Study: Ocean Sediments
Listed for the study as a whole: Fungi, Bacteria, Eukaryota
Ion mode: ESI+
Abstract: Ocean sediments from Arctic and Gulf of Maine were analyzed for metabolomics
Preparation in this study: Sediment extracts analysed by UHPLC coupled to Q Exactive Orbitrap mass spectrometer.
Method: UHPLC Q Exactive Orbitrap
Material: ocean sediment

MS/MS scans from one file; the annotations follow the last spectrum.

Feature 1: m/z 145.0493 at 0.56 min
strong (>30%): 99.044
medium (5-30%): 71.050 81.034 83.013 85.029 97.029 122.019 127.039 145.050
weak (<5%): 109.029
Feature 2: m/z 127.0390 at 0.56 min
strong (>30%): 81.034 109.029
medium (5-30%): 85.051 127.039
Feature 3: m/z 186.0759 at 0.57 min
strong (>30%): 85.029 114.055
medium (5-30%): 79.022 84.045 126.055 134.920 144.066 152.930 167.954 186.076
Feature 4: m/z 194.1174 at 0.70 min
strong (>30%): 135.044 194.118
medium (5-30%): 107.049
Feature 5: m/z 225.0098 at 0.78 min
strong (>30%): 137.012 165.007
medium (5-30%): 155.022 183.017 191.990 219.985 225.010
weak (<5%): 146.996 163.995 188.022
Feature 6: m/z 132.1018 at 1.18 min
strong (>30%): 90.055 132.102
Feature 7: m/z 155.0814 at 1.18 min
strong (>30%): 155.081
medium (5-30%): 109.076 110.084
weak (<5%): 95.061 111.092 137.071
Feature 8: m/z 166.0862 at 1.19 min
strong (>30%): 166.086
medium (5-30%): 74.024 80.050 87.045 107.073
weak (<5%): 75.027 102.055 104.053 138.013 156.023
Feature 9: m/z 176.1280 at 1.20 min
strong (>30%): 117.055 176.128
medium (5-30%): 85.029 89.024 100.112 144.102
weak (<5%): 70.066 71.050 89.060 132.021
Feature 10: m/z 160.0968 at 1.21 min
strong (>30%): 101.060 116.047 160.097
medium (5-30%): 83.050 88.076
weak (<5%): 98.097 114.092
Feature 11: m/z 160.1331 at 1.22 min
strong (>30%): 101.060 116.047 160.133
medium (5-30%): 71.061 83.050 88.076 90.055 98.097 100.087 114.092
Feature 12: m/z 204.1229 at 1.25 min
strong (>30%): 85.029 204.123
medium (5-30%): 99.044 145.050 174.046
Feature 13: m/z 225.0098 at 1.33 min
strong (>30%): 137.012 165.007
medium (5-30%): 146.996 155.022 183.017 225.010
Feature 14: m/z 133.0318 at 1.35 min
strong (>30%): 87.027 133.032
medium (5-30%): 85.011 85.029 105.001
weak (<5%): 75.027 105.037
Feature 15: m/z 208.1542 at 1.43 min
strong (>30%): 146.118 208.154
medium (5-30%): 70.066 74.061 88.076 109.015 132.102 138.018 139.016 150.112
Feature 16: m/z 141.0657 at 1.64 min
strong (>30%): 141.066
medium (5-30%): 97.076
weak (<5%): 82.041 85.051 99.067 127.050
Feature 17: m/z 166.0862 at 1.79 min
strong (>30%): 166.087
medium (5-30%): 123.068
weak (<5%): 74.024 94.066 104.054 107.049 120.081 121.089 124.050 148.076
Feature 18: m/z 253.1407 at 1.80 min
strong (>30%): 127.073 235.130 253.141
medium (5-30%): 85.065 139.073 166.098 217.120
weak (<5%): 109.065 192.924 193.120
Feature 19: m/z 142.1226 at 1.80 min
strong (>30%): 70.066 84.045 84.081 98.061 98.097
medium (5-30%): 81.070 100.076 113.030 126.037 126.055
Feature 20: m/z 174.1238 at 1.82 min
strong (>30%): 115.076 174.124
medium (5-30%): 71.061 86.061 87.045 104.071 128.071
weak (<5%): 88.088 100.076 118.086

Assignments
1 (145.0493): Ion formula C6H9O4+; adduct and structure open. Estimated probability 1.00.
Assigned peaks: 71.050 C4H7O+ (C2H2O3 lost); 81.034 C5H5O+ (CH2O2 + H2O lost); 83.013 C4H3O2+ (C2H6O2 lost); 85.029 C4H5O2+ (C2H4O2 lost); 97.029 C5H5O2+ (CH4O2 lost); 99.044 C5H7O2+ (CH2O2 lost); 109.029 C6H5O2+ (2 H2O lost); 127.039 C6H7O3+ (H2O lost); 145.050 precursor
2 (127.0390): Ion formula C6H7O3+; adduct and structure open.
Assigned peaks: 81.034 C5H5O+ (CH2O2 lost); 109.029 C6H5O2+ (H2O lost); 127.039 precursor
3 (186.0759): Ion formula C8H12NO4+; adduct and structure open. Estimated probability 0.99.
Assigned peaks: 84.045 C4H6NO+; 85.029 C4H5O2+; 114.055 C5H8NO2+ (C3H4O2 lost); 126.055 C6H8NO2+ (C2H4O2 lost); 144.066 C6H10NO3+ (C2H2O lost); 186.076 precursor
4 (194.1174): Ion formula C11H16NO2+; adduct and structure open. Estimated probability 1.00.
Assigned peaks: 107.049 C7H7O+ (C4H9NO lost); 135.044 C8H7O2+ (C3H9N lost); 194.118 precursor
5 (225.0098): Tentative composition C7H10KN2O2S+. Estimated probability 0.85.
Assigned peaks: 137.012 C4H6KN2O+ (C3H4OS lost); 146.996 C5H4KN2O+ (C2H6OS lost); 155.022 C4H8KN2O2+ (C3H2S lost); 165.007 C5H6KN2O2+ (C2H4S lost); 225.010 precursor
6 (132.1018): C6H14NO2+; most likely C6H13NO2 as [M+H]+. No structure assigned. Class: Carboxylic acids and derivatives.
Assigned peaks: 90.055 C3H8NO2+ (C3H6 lost); 132.102 precursor
7 (155.0814): Ion formula C7H11N2O2+; adduct and structure open.
Ranked candidates for C7H10N2O2 [M+H]+: 2-(3,5-dimethylimidazol-4-yl)acetic acid, Cc1ncn(C)c1CC(=O)O (0.09); 2-(2,3-dimethylimidazol-4-yl)acetic acid, Cc1ncc(CC(=O)O)n1C (0.03); other (0.88)
Assigned peaks: 95.061 C5H7N2+ (C2H4O2 lost); 109.076 C6H9N2+ (CH2O2 lost); 111.092 C6H11N2+ (CO2 lost); 137.071 C7H9N2O+ (H2O lost); 155.081 precursor
8 (166.0862): Ion formula C9H12NO2+; adduct and structure open.
Assigned peaks: 74.024 C2H4NO2+ (C7H8 lost); 80.050 C5H6N+ (C4H6O2 lost); 87.045 C4H7O2+ (C5H5N lost); 102.055 C4H8NO2+ (C5H4 lost); 107.073 C7H9N+•; 166.086 precursor
9 (176.1280): Ion formula C8H18NO3+; adduct and structure open.
Ranked candidates for C8H18NO3 [M]+: [(2R)-2-hydroxy-4-methoxy-4-oxobutyl]-trimethylazanium, COC(=O)CC(O)C[N+](C)(C)C (0.10); (3-carboxy-2-methoxypropyl)-trimethylazanium, COC(CC(=O)O)C[N+](C)(C)C (0.03); other (0.87)
Assigned peaks: 70.066 C4H8N+; 71.050 C4H7O+; 85.029 C4H5O2+ (C4H13NO lost); 89.024 C3H5O3+ (C5H13N lost); 89.060 C4H9O2+ (C4H9NO lost); 100.112 C6H14N+ (C2H4O3 lost); 117.055 C5H9O3+ (C3H9N lost); 144.102 C7H14NO2+ (CH4O lost); 176.128 precursor
10 (160.0968): Ion formula C7H14NO3+; adduct and structure open. Class: Fatty Acyls.
Assigned peaks: 83.050 C5H7O+ (C2H7NO2 lost); 88.076 C4H10NO+ (C3H4O2 lost); 98.097 C6H12N+ (CH2O3 lost); 101.060 C5H9O2+ (C2H5NO lost); 114.092 C6H12NO+ (CH2O2 lost); 160.097 precursor
11 (160.1331): Ion formula C8H18NO2+; adduct and structure open. Estimated probability 0.99.
Assigned peaks: 83.050 C5H7O+ (C3H11NO lost); 88.076 C4H10NO+ (C4H8O lost); 90.055 C3H8NO2+ (C5H10 lost); 98.097 C6H12N+ (C2H6O2 lost); 101.060 C5H9O2+ (C3H9N lost); 114.092 C6H12NO+ (C2H6O lost); 160.133 precursor
12 (204.1229): Ion formula C9H18NO4+; adduct and structure open. Class: Carboxylic acids and derivatives.
Assigned peaks: 85.029 C4H5O2+; 99.044 C5H7O2+; 145.050 C6H9O4+ (C3H9N lost); 204.123 precursor
13 (225.0098): Tentative composition C7H10KN2O2S+.
Assigned peaks: 137.012 C4H6KN2O+ (C3H4OS lost); 146.996 C5H4KN2O+ (C2H6OS lost); 155.022 C4H8KN2O2+ (C3H2S lost); 165.007 C5H6KN2O2+ (C2H4S lost); 225.010 precursor
14 (133.0318): Ion formula C5H9O2S+; adduct and structure open. Estimated probability 1.00.
Assigned peaks: 75.027 C3H7S+ (C2H2O2 lost); 85.011 C4H5S+ (CH4O2 lost); 85.029 C4H5O2+ (CH4S lost); 87.027 C4H7S+ (CH2O2 lost); 105.001 C3H5O2S+ (C2H4 lost); 105.037 C4H9OS+ (CO lost); 133.032 precursor
15 (208.1542): Ion formula C9H22NO4+; adduct and structure open.
Ranked candidates for C9H22NO4 [M]+: tris(2-hydroxyethyl)-(2-hydroxypropyl)azanium, CC(O)C[N+](CCO)(CCO)CCO (0.19); other (0.81)
Assigned peaks: 70.066 C4H8N+; 74.061 C3H8NO+; 88.076 C4H10NO+; 132.102 C6H14NO2+ (C3H8O2 lost); 146.118 C7H16NO2+ (C2H6O2 lost); 150.112 C6H16NO3+ (C3H6O lost); 208.154 precursor
16 (141.0657): C6H9N2O2+; most likely C6H8N2O2 as [M+H]+. No structure assigned.
Assigned peaks: 97.076 C5H9N2+ (CO2 lost); 127.050 C5H7N2O2+ (CH2 lost); 141.066 precursor
17 (166.0862): C9H12NO2+; most likely C9H11NO2 as [M+H]+. No structure assigned.
Assigned peaks: 74.024 C2H4NO2+ (C7H8 lost); 94.066 C6H8N+ (C3H4O2 lost); 107.049 C7H7O+ (C2H5NO lost); 120.081 C8H10N+ (CH2O2 lost); 121.089 C8H11N+•; 123.068 C7H9NO+•; 148.076 C9H10NO+ (H2O lost); 166.087 precursor
18 (253.1407): Tentative composition C10H17N6O2+.
Assigned peaks: 85.065 C5H9O+; 166.098 C8H12N3O+ (C2H5N3O lost); 193.120 C8H13N6+ (C2H4O2 lost); 217.120 C10H13N6+ (2 H2O lost); 235.130 C10H15N6O+ (H2O lost); 253.141 precursor
19 (142.1226): Ion formula C8H16NO+; adduct and structure open.
Assigned peaks: 70.066 C4H8N+ (C4H8O lost); 81.070 C6H9+ (C2H7NO lost); 84.045 C4H6NO+ (C4H10 lost); 84.081 C5H10N+ (C3H6O lost); 98.061 C5H8NO+ (C3H8 lost); 98.097 C6H12N+ (C2H4O lost); 100.076 C5H10NO+ (C3H6 lost)
20 (174.1238): C7H16N3O2+; most likely C7H15N3O2 as [M+H]+. No structure assigned. Class: Carboxylic acids and derivatives.
Ranked candidates for C7H15N3O2 [M+H]+: CN=C(NC)NCCCC(=O)O (in silico) (0.16); other (0.84)
Assigned peaks: 71.061 C3H7N2+; 86.061 C4H8NO+ (C3H8N2O lost); 87.045 C4H7O2+ (C3H9N3 lost); 88.088 C3H10N3+ (C4H6O2 lost); 100.076 C5H10NO+ (C2H6N2O lost); 104.071 C4H10NO2+ (C3H6N2 lost); 115.076 C6H11O2+ (CH5N3 lost); 118.086 C5H12NO2+ (C2H4N2 lost); 128.071 C6H10NO2+ (CH6N2 lost); 174.124 precursor
